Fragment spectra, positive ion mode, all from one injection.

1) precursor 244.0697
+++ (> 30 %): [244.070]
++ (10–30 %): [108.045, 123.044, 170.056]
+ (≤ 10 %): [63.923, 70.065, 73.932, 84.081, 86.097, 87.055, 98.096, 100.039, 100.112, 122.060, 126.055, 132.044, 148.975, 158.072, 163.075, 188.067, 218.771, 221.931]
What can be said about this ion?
Composition C10H11N3NaO3+; not identified further. Another ion of the same compound would help confirm this. (p = 0.92). Eluted at 43 s.
Peaks:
- 70.065: C4H8N+ (loss of C6H3N2NaO3)
- 87.055: C3H7N2O+ (loss of C7H4NNaO2)
- 100.039: C4H6NO2+ (loss of C6H5N2NaO)
- 108.045: C6H6NO+ (loss of C4H5N2NaO2)
- 122.060: C7H8NO+ (loss of C3H3N2NaO2)
- 123.044: C7H7O2+ (loss of C3H4N3NaO)
- 126.055: C6H8NO2+ (loss of C4H3N2NaO)
- 132.044: C8H6NO+ (loss of C2H5N2NaO2)
- 158.072: C9H8N3+ (loss of CH3NaO3)
- 170.056: C6H8N3O3+ (loss of C4H3Na)
- 244.070: C10H11N3NaO3+ precursor

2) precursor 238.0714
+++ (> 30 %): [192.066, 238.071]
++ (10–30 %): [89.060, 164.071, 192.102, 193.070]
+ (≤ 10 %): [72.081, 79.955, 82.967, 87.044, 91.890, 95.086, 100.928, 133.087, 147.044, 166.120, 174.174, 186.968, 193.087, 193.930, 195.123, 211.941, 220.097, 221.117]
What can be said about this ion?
Ion C11H12NO5+, likely [M+H]+ of C11H11NO5; structure open. (p = 0.92). Eluted at 43 s.
Peaks:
- 87.044: C4H7O2+ (loss of C7H5NO3)
- 147.044: C9H7O2+ (loss of C2H5NO3)
- 164.071: C9H10NO2+ (loss of C2H2O3)
- 192.066: C10H10NO3+ (loss of CH2O2)
- 238.071: C11H12NO5+ precursor

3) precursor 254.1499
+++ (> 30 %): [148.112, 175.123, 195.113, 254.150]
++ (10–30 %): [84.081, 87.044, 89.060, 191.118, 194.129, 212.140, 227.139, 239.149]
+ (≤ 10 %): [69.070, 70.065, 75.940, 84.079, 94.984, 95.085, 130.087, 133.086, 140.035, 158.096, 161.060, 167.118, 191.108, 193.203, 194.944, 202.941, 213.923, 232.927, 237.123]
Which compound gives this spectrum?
Best ion formula, uncertain: C12H20N3O3+. (p = 0.72). Eluted at 44 s.
Peaks:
- 69.070: C5H9+ (loss of C7H11N3O3)
- 70.065: C4H8N+ (loss of C8H12N2O3)
- 84.081: C5H10N+ (loss of C7H10N2O3)
- 87.044: C4H7O2+ (loss of C8H13N3O)
- 95.085: C7H11+ (loss of C5H9N3O3)
- 130.087: C6H12NO2+ (loss of C6H8N2O)
- 140.035: C6H6NO3+ (loss of C6H14N2)
- 148.112: C10H14N+ (loss of C2H6N2O3)
- 158.096: C11H12N+ (loss of CH8N2O3)
- 161.060: C10H9O2+ (loss of C2H11N3O)
- 167.118: C9H15N2O+ (loss of C3H5NO2)
- 175.123: C11H15N2+ (loss of CH5NO3)
- 191.118: C11H15N2O+ (loss of CH5NO2)
- 194.129: C10H16N3O+ (loss of C2H4O2)
- 195.113: C10H15N2O2+ (loss of C2H5NO)
- 212.140: C10H18N3O2+ (loss of C2H2O)
- 227.139: C11H19N2O3+ (loss of HCN)
- 237.123: C12H17N2O3+ (loss of NH3)
- 254.150: C12H20N3O3+ precursor

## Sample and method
Organism or sample type: Homo sapiens
Acquired on: Q Exactive
Preparation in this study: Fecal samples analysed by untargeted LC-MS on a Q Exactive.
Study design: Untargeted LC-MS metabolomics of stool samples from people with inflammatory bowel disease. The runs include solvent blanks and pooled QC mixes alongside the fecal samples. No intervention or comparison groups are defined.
Clinical group: inflammatory bowel disease
Material: feces
Project: IBD Stool Samples Metabolomics
